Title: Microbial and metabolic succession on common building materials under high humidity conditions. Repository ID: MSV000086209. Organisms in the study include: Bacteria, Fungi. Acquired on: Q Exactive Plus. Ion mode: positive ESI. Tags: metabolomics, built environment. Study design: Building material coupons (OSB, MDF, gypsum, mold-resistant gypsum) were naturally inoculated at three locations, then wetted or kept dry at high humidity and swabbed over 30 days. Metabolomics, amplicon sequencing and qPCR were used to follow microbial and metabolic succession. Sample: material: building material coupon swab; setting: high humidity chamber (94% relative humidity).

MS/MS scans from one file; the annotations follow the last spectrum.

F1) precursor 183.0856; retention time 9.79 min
57.0342/6.7 (C3H5O+)
61.0290/7.3 (C2H5O2+)
69.0340/100.0 (C4H5O+)
81.0338/4.3
83.0495/20.2 (C5H7O+)
85.0287/18.1 (C4H5O2+ (loss of C2H10O4))
87.0445/7.6 (C4H7O2+ (loss of C2H8O4))
98.9842/17.9
99.0442/10.9 (C5H7O2+ (loss of CH8O4))
104.1069/7.6
105.0336/8.8
111.0441/11.1 (C6H7O2+ (loss of H8O4))
113.9636/20.8
118.9675/4.7
127.0155/4.8
129.0542/7.3 (C6H9O3+ (loss of 3 H2O))
141.9586/4.9
147.0647/9.4 (C6H11O4+ (loss of 2 H2O))
F2) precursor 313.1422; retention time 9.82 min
67.0548/8.7 (C5H7+)
81.0703/12.5 (C6H9+)
91.0545/100.0 (C7H7+)
92.0578/5.7
95.0856/11.4 (C7H11+)
149.0229/45.0 (C8H5O3+)
F3) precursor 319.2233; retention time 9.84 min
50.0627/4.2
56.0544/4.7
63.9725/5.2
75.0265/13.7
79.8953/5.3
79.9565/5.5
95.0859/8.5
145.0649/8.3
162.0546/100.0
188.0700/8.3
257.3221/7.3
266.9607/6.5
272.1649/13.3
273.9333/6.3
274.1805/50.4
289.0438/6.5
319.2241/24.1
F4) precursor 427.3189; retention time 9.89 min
67.0548/16.3 (C5H7+)
69.0704/88.2 (C5H9+)
81.0702/37.9 (C6H9+)
83.0859/48.2 (C6H11+)
93.0700/28.7 (C7H9+)
95.0857/77.1 (C7H11+)
105.0700/25.8 (C8H9+)
107.0856/28.0 (C8H11+)
109.1011/25.8 (C8H13+)
119.0854/100.0 (C9H11+)
121.1008/16.5 (C9H13+)
123.0797/17.7 (C8H11O+)
131.0850/18.6 (C10H11+)
137.0958/19.7 (C9H13O+)
157.1006/21.3 (C12H13+)
161.1320/17.8 (C12H17+)
183.1164/34.1 (C14H15+)
211.1475/30.5 (C16H19+)
249.1629/16.9
265.1579/17.8
267.1740/21.3 (C19H23O+)
391.2977/52.9 (C28H39O+ (loss of 2 H2O))
F5) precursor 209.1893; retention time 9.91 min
57.0705/100.0 (C4H9+)
59.0497/19.2 (C3H7O+)
67.0546/8.9 (C5H7+)
81.0702/6.7 (C6H9+)
85.0651/37.6 (C5H9O+)
89.0600/6.0
95.0861/5.5 (C7H11+)
103.0753/4.2
107.0858/6.0 (C8H11+)
109.1012/31.2 (C8H13+)
121.1010/4.7 (C9H13+ (loss of C5H12O))
135.1168/32.1 (C10H15+ (loss of C4H10O))
191.1792/17.6 (C14H23+ (loss of H2O))
209.1900/29.5 (precursor)
F6) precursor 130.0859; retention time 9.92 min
57.0706/5.8 (C4H9+ (loss of C2H3NO2))
67.0547/6.4 (C5H7+ (loss of CH5NO2))
71.0496/7.0 (C4H7O+ (loss of C2H5NO))
72.9376/6.4
73.0651/29.5 (C4H9O+ (loss of C2H3NO))
74.0967/11.3 (C4H12N+ (loss of C2O2))
84.0448/81.6 (C4H6NO+ (loss of C2H6O))
84.0811/67.0 (C5H10N+ (loss of CH2O2))
87.0043/54.6
88.0046/27.8
88.0760/49.6 (C4H10NO+ (loss of C2H2O))
88.1126/13.9
89.0599/100.0 (C4H9O2+ (loss of C2H3N))
111.9681/9.0
113.9637/96.7
115.9641/28.1
130.0854/55.0 (precursor)
F7) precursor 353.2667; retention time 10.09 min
67.0548/56.3 (C5H7+)
74.0966/21.9
79.0545/25.9 (C6H7+)
81.0703/92.2 (C6H9+)
93.0701/44.4 (C7H9+)
95.0857/100.0 (C7H11+)
107.0857/32.9 (C8H11+)
109.1012/61.1 (C8H13+)
119.0854/13.0 (C9H11+)
121.1008/63.1 (C9H13+)
123.1164/12.9 (C9H15+)
131.0855/25.1 (C10H11+)
133.1010/34.2 (C10H13+)
135.1164/43.6 (C10H15+)
137.0957/15.4 (C9H13O+)
145.1008/13.5 (C11H13+)
147.1167/14.1 (C11H15+)
149.1319/40.1 (C11H17+)
173.1325/28.0 (C13H17+)
187.1474/24.7 (C14H19+)
243.2108/34.2 (C18H27+)
261.2206/90.6 (C18H29O+ (loss of C3H8O3))
F8) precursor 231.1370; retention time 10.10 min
58.8970/5.5
93.0702/8.4 (C7H9+)
101.0594/8.8 (C5H9O2+)
105.0697/7.4 (C8H9+)
109.1013/8.4 (C8H13+)
111.0448/9.9 (C6H7O2+)
114.8452/7.8
117.0701/6.5 (C9H9+)
129.0171/11.5
131.0855/35.7 (C10H11+)
133.0288/7.6 (C8H5O2+ (loss of C7H14))
137.0956/7.0 (C9H13O+ (loss of C6H6O))
145.1011/59.4 (C11H13+ (loss of C4H6O2))
149.1330/7.8 (C11H17+ (loss of C4H2O2))
157.1008/11.6 (C12H13+ (loss of C3H6O2))
161.0606/11.6 (C10H9O2+ (loss of C5H10))
173.0961/17.3 (C12H13O+ (loss of C3H6O))
202.1365/10.3
231.1378/100.0 (precursor)
F9) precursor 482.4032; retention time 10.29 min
57.0681/4.1
57.0706/31.1 (C4H9+)
69.0703/7.3 (C5H9+)
71.0859/8.9 (C5H11+)
85.1015/9.1 (C6H13+)
89.0600/100.0
128.8896/6.0
133.0857/61.1
159.9886/4.9
177.1115/10.9
195.1230/5.2 (C8H19O5+)
202.9343/4.8
217.1782/5.2
283.1762/8.6 (C12H27O7+)
455.7652/6.6
F10) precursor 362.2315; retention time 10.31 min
75.0265/13.0
95.0860/4.6 (C7H11+)
129.0181/15.5 (C5H5O4+)
286.2203/4.3
316.2258/100.0 (C20H30NO2+ (loss of CH2O2))
317.2301/12.2
F11) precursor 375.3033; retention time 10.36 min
57.0705/2.6 (C4H9+)
69.0703/45.4 (C5H9+)
81.0702/4.7 (C6H9+)
83.0858/11.6 (C6H11+)
95.0857/8.5 (C7H11+)
109.1010/3.7 (C8H13+)
123.1167/3.1 (C9H15+)
157.1008/12.4 (C12H13+)
195.1164/3.6 (C15H15+)
197.1315/3.2 (C15H17+)
209.1319/10.9 (C16H17+)
211.1471/4.7 (C16H19+)
223.1472/12.9 (C17H19+)
225.1633/3.0 (C17H21+)
234.1399/3.1
235.1468/10.2
249.1628/45.4 (C19H21+)
250.1697/37.0
251.1779/22.5
251.1993/4.3
311.2200/2.5
375.3026/100.0 (precursor)
F12) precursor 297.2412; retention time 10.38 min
67.0548/49.5 (C5H7+)
69.0704/26.2 (C5H9+)
71.0861/20.2 (C5H11+)
79.0546/22.1 (C6H7+)
81.0703/76.0 (C6H9+)
83.0860/27.8 (C6H11+)
93.0700/37.0 (C7H9+)
95.0857/68.7 (C7H11+)
97.1014/17.4 (C7H13+)
107.0859/27.1 (C8H11+)
109.1013/41.7 (C8H13+)
121.1011/47.9 (C9H13+)
125.0962/16.0 (C8H13O+)
135.1165/51.3 (C10H15+)
147.1168/17.5 (C11H15+)
149.1326/21.1 (C11H17+)
167.1064/18.5 (C10H15O2+)
168.1102/19.5
183.1377/100.0 (C11H19O2+)
233.2265/18.3 (C17H29+ (loss of CH2O2 + H2O))
251.2372/23.7 (C17H31O+ (loss of CH2O2))
261.2216/15.7 (C18H29O+ (loss of 2 H2O))
F13) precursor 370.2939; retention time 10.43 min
67.0548/69.4
79.0547/33.1 (C6H7+)
81.0702/81.2 (C6H9+)
93.0702/52.7 (C7H9+)
95.0857/87.0 (C7H11+)
105.0698/20.2 (C8H9+)
107.0856/38.2 (C8H11+)
109.1010/42.4 (C8H13+)
121.1010/52.3 (C9H13+)
123.1166/25.7 (C9H15+)
131.0853/29.9 (C10H11+)
135.1165/49.6 (C10H15+)
145.1007/20.3 (C11H13+)
147.1164/27.3 (C11H15+)
149.1321/45.5 (C11H17+)
159.1164/23.1 (C12H15+)
161.1321/25.3 (C12H17+)
163.1479/24.8 (C12H19+)
173.1317/34.0 (C13H17+)
187.1474/22.5
243.2098/40.2 (C18H27+)
261.2203/100.0 (C18H29O+)
F14) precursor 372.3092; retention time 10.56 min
67.0547/57.6
69.0704/22.6
79.0546/15.4 (C6H7+)
81.0702/100.0 (C6H9+)
83.0858/21.9 (C6H11+)
93.0701/24.4 (C7H9+)
95.0857/93.7 (C7H11+)
97.1012/15.5 (C7H13+)
107.0856/20.1 (C8H11+)
109.1011/54.9 (C8H13+)
121.1009/34.1 (C9H13+)
123.1166/29.0 (C9H15+)
133.1008/25.3 (C10H13+)
135.1163/25.0 (C10H15+)
147.1163/20.0 (C11H15+)
149.1320/21.7 (C11H17+)
161.1318/28.9 (C12H17+)
163.1475/18.5 (C12H19+)
175.1475/23.5 (C13H19+)
245.2256/41.2 (C18H29+)
263.2360/38.6 (C18H31O+)
337.2712/29.8
F15) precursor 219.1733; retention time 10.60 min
83.0493/8.9 (C5H7O+)
107.0854/11.3 (C8H11+)
125.0958/100.0 (C8H13O+ (loss of C7H10))
161.1320/19.9 (C12H17+ (loss of C3H6O))
219.1736/5.8 (precursor)
F16) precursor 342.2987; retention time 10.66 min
67.0547/72.6 (C5H7+)
79.0546/5.8 (C6H7+)
81.0703/100.0 (C6H9+)
82.0735/8.1
91.0546/6.9 (C7H7+)
93.0701/21.2 (C7H9+)
95.0857/96.8 (C7H11+)
107.0855/6.8 (C8H11+)
109.1010/42.7 (C8H13+)
121.1012/26.6 (C9H13+)
123.1170/27.6 (C9H15+)
133.1011/6.7 (C10H13+)
135.1171/10.1 (C10H15+)
137.1327/10.9 (C10H17+)
145.1009/8.7 (C11H13+)
149.1322/5.9 (C11H17+)
159.1173/7.3 (C12H15+)
161.1325/6.1 (C12H17+)
163.1487/11.0 (C12H19+)
173.1323/21.9 (C13H17+)
187.1490/6.3
301.1402/7.8
F17) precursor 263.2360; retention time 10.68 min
67.0548/59.5 (C5H7+)
79.0548/15.0 (C6H7+)
81.0703/98.3 (C6H9+)
83.0859/11.2 (C6H11+)
91.0545/12.8 (C7H7+)
93.0701/21.6 (C7H9+)
95.0858/100.0 (C7H11+)
107.0856/15.6 (C8H11+)
109.1012/54.3 (C8H13+)
119.0854/11.4 (C9H11+)
121.1012/24.6 (C9H13+)
123.1168/21.4 (C9H15+)
133.1011/19.5 (C10H13+)
135.1165/13.5 (C10H15+)
147.1167/14.6 (C11H15+)
149.1323/12.0 (C11H17+)
161.0595/11.5
161.1321/18.1 (C12H17+)
163.1477/14.3 (C12H19+)
175.1481/11.4 (C13H19+ (loss of C5H12O))
245.2258/39.8 (C18H29+ (loss of H2O))
263.2361/64.1 (precursor)
F18) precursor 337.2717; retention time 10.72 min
55.0549/18.7 (C4H7+)
67.0547/62.8 (C5H7+)
69.0704/41.7 (C5H9+)
79.0547/19.1 (C6H7+)
81.0703/100.0 (C6H9+)
83.0859/38.2 (C6H11+)
93.0702/28.2 (C7H9+)
95.0857/97.7 (C7H11+)
97.1012/26.4 (C7H13+)
107.0858/20.3 (C8H11+)
109.1010/66.7 (C8H13+)
119.0858/16.2 (C9H11+)
121.1012/27.1 (C9H13+)
123.1167/28.1 (C9H15+)
133.1012/19.8 (C10H13+)
135.1168/20.2 (C10H15+)
147.1162/12.2 (C11H15+)
161.1328/11.5 (C12H17+)
175.1476/12.1 (C13H19+)
245.2262/13.0 (C18H29+ (loss of C3H8O3))
263.2358/17.9 (C18H31O+ (loss of C3H6O2))
337.2721/48.6 (precursor)
F19) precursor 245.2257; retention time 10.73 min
64.0186/6.7
74.8959/7.7
79.9737/9.2
81.0702/11.2 (C6H9+)
91.0546/8.3 (C7H7+)
93.0702/11.3 (C7H9+)
95.0857/17.5 (C7H11+)
98.9411/7.9
109.1016/12.2 (C8H13+)
113.9361/8.1
119.0861/9.4 (C9H11+)
121.1013/14.2 (C9H13+)
133.1013/40.7 (C10H13+)
135.1165/12.8 (C10H15+)
147.1164/16.8 (C11H15+ (loss of C7H14))
149.1325/12.8 (C11H17+ (loss of C7H12))
161.1329/30.6 (C12H17+ (loss of C6H12))
163.1473/14.2 (C12H19+ (loss of C6H10))
175.1483/14.8 (C13H19+ (loss of C5H10))
189.1642/9.0 (C14H21+ (loss of C4H8))
200.0287/8.8
245.2258/100.0 (precursor)
F20) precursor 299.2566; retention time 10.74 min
55.0549/25.8 (C4H7+)
57.0705/38.9 (C4H9+)
62.0606/14.0
67.0549/38.6 (C5H7+)
69.0704/56.8 (C5H9+)
71.0861/21.9 (C5H11+)
81.0702/86.5 (C6H9+)
83.0858/50.0 (C6H11+)
85.1017/9.1 (C6H13+)
93.0700/10.3 (C7H9+)
95.0856/100.0 (C7H11+)
97.1013/57.5 (C7H13+)
107.0855/8.9 (C8H11+)
109.1012/73.2 (C8H13+)
121.1013/11.2 (C9H13+)
123.1170/23.8 (C9H15+)
135.1168/11.5 (C10H15+)
137.1325/9.9 (C10H17+)
163.1486/8.4 (C12H19+)
189.1634/9.4
245.2287/9.2
253.2519/8.0 (C17H33O+ (loss of CH2O2))
F21) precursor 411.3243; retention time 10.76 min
69.0704/96.3 (C5H9+)
81.0703/46.9 (C6H9+)
83.0859/64.4 (C6H11+)
95.0857/38.6 (C7H11+)
105.0699/26.7 (C8H9+)
107.0857/35.3 (C8H11+)
109.1012/27.4 (C8H13+)
121.1010/27.0 (C9H13+)
135.1167/28.3 (C10H15+)
155.0851/32.3 (C12H11+)
157.1008/100.0 (C12H13+)
159.1164/53.7 (C12H15+)
161.1321/52.4 (C12H17+)
171.1163/40.1 (C13H15+)
179.1427/39.9 (C12H19O+)
185.1322/47.7 (C14H17+)
197.1326/31.2 (C15H17+)
213.1631/88.1 (C16H21+)
215.1791/75.0 (C16H23+)
268.1801/29.6
364.2244/25.4
393.3141/37.2 (C28H41O+ (loss of H2O))
F22) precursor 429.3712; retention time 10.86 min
69.0704/33.0 (C5H9+)
81.0703/21.4 (C6H9+)
83.0860/7.7 (C6H11+)
95.0857/16.2 (C7H11+)
97.1013/5.2 (C7H13+)
107.0860/7.4 (C8H11+)
109.1012/15.4 (C8H13+)
123.1171/5.8 (C9H15+)
131.0855/6.2 (C10H11+)
135.1166/8.0 (C10H15+)
159.1166/6.0 (C12H15+)
175.1124/18.1 (C12H15O+)
183.1157/5.7 (C14H15+)
185.1321/5.5 (C14H17+)
239.1788/5.2
331.3628/5.5
392.3024/31.8
393.3069/5.9
393.3517/13.7 (C29H45+ (loss of 2 H2O))
411.3619/20.5 (C29H47O+ (loss of H2O))
412.3650/6.1
429.3730/100.0 (precursor)
F23) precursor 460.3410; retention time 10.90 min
69.0704/100.0 (C5H9+)
81.0702/66.9 (C6H9+)
83.0860/55.7 (C6H11+)
93.0702/40.3 (C7H9+)
95.0857/68.0 (C7H11+)
105.0700/16.0 (C8H9+)
107.0856/53.0 (C8H11+)
109.1010/72.4 (C8H13+)
119.0857/17.9 (C9H11+)
121.1006/55.9 (C9H13+)
123.1170/30.9 (C9H15+)
133.1010/12.4 (C10H13+)
135.1166/35.7 (C10H15+)
145.1008/27.8 (C11H13+)
147.1168/33.6 (C11H15+)
149.1325/36.9 (C11H17+)
161.1326/29.6 (C12H17+)
163.1472/57.4 (C12H19+)
189.1287/12.5
283.1693/14.3
315.2308/15.1 (C21H31O2+)
425.3065/13.2 (C28H41O3+ (loss of H2O + NH3))
F24) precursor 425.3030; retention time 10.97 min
69.0704/100.0 (C5H9+)
81.0702/27.8 (C6H9+)
83.0859/45.3 (C6H11+)
95.0858/32.1 (C7H11+)
107.0857/25.3 (C8H11+)
109.1013/23.8 (C8H13+)
121.1010/16.0 (C9H13+)
123.1170/14.4 (C9H15+)
137.0594/13.5 (C8H9O2+)
171.0799/14.4 (C12H11O+)
173.0959/18.3 (C12H13O+)
189.0906/74.3 (C12H13O2+)
203.1058/12.8 (C13H15O2+)
213.1274/28.1 (C15H17O+)
227.1423/13.2 (C16H19O+)
229.1219/25.3 (C15H17O2+)
231.1373/48.5 (C15H19O2+)
265.1584/15.8 (C19H21O+)
283.1680/21.9 (C19H23O2+)
301.1790/17.3 (C19H25O3+)
407.2938/45.8 (C28H39O2+ (loss of H2O))
425.3045/36.8 (precursor)
F25) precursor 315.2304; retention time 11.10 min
69.0704/46.2 (C5H9+)
81.0701/17.4 (C6H9+)
83.0858/15.1 (C6H11+)
91.0543/8.1 (C7H7+)
93.0700/24.6 (C7H9+)
95.0856/19.0 (C7H11+)
107.0855/23.6 (C8H11+)
117.0731/6.9
121.1010/18.3 (C9H13+)
135.1163/6.5 (C10H15+)
145.1007/7.7 (C11H13+)
147.1162/14.5 (C11H15+)
149.1320/47.0 (C11H17+)
173.0952/6.8 (C12H13O+)
185.1309/6.3
187.1111/32.4 (C13H15O+)
261.1484/7.1
277.2147/6.3 (C18H29O2+ (loss of C3H2))
286.2184/9.0
304.2285/19.5
313.2721/6.7
315.2300/100.0 (precursor)

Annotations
F1 (183.0856): [M+H]+ of C6H14O6. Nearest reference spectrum Mannitol, OCC(O)C(O)C(O)C(O)CO; the fit is partial, so an isomer is as likely. (Organic oxygen compounds > Organooxygen compounds)
F2 (313.1422): Ion formula C19H21O4+; adduct and structure open. Likely class: Benzene and substituted derivatives.
F3 (319.2233): No annotation.
F4 (427.3189): Ion formula C28H43O3+; adduct and structure open. Likely class: Steroids and steroid derivatives.
Candidates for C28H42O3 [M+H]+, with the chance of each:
  CC(C)C(C)C=CC(C)C1CC(=O)C2=C3C=CC4(O)CC(O)CCC4(C)C3CCC21C (in silico) 7%
  CC(C)C(C)C=CC(C)C1CC(=O)C2=C3C=CC4CC(O)CCC4(C)C3(O)CCC21C (in silico) 3%
  none of these 90%
F5 (209.1893): Ion formula C14H25O+; adduct and structure open. Confidence 1.00.
F6 (130.0859): Ion formula C6H12NO2+; adduct and structure open. Likely class: Carboxylic acids and derivatives. Confidence 1.00.
F7 (353.2667): Lipid MG 18:3 (C21H36O4, [M+H]+); chains and positions are not fixed.
F8 (231.1370): Ion formula C15H19O2+; adduct and structure open.
F9 (482.4032): Ion C25H56NO7+, likely [M+NH4]+ of C25H52O7; structure open. Likely class: Organooxygen compounds. Confidence 0.94.
Candidates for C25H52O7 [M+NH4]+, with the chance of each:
  CCCCCCCCCCCCCOCCOCCOCCOCCOCCOCCO 30%
  CC(C)CCCCCCCCCCOCCOCCOCCOCCOCCOCCO 11%
  none of these 59%
F10 (362.2315): Ion formula C21H32NO4+; adduct and structure open.
F11 (375.3033): Ion formula C28H39+; adduct and structure open. Confidence 1.00.
F12 (297.2412): Ion formula C18H33O3+; adduct and structure open. Confidence 1.00.
F13 (370.2939): Level 3: C21H36O4 | [M+NH4]+ | MG 18:3 or isomer. Compound class: monoacylglycerol.
F14 (372.3092): [M+NH4]+ of MG 18:2, C21H38O4; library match, given at the level the spectrum supports. The chain is known only by its carbons and double bonds. Compound class: monoacylglycerol.
F15 (219.1733): Ion formula C15H23O+; adduct and structure open. Confidence 1.00.
F16 (342.2987): Ion C20H40NO3+, likely [M+NH4]+ of C20H36O3; structure open. Confidence 0.93.
F17 (263.2360): Ion formula C18H31O+; adduct and structure open. Likely class: Fatty Acyls.
F18 (337.2717): Ion formula C21H37O3+; adduct and structure open. Confidence 1.00.
F19 (245.2257): Ion formula C18H29+; adduct and structure open. Confidence 1.00.
Candidates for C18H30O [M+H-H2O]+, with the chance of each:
  octadeca-7,9,12,15-tetraen-6-ol, CCC=CCC=CCC=CC=CC(O)CCCCC 44%
  octadeca-3,6,10,12-tetraen-9-ol, CCC=CCC=CCC(O)C=CC=CCCCCC 6%
  octadeca-4,6,9,12-tetraen-3-ol, CCCCCC=CCC=CCC=CC=CC(O)CC 4%
  none of these 46%
F20 (299.2566): Ion formula C18H35O3+; adduct and structure open. Likely class: Fatty Acyls. Confidence 1.00.
F21 (411.3243): Ion formula C28H43O2+; adduct and structure open. Likely class: Steroids and steroid derivatives. Confidence 1.00.
F22 (429.3712): Ion C29H49O2+, likely [M+H]+ of C29H48O2; structure open. Confidence 0.98.
Candidates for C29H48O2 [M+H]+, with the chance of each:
  CCC(CCC(C)C1CCC2C3C(=O)C=C4CC(O)CCC4(C)C3CCC12C)C(C)C 21%
  Stigmastane-3,6-dione, CCC(CCC(C)C1CCC2C3CC(=O)C4CC(=O)CCC4(C)C3CCC12C)C(C)C 15%
  CCC(CCC(C)C1CCC2C3C(C=O)=C4CC(O)CCC4(C)C3CCC12C)C(C)C 8%
  CCC(CCC(C)C1CCC2C3CCC4=CC(=O)C(O)CC4(C)C3CCC12C)C(C)C 4%
  none of these 52%
F23 (460.3410): Ion C28H46NO4+, likely [M+NH4]+ of C28H42O4; structure open. Confidence 0.96.
F24 (425.3030): Ion formula C28H41O3+; adduct and structure open. Confidence 1.00.
F25 (315.2304): Ion formula C21H31O2+; adduct and structure open. Confidence 0.99.
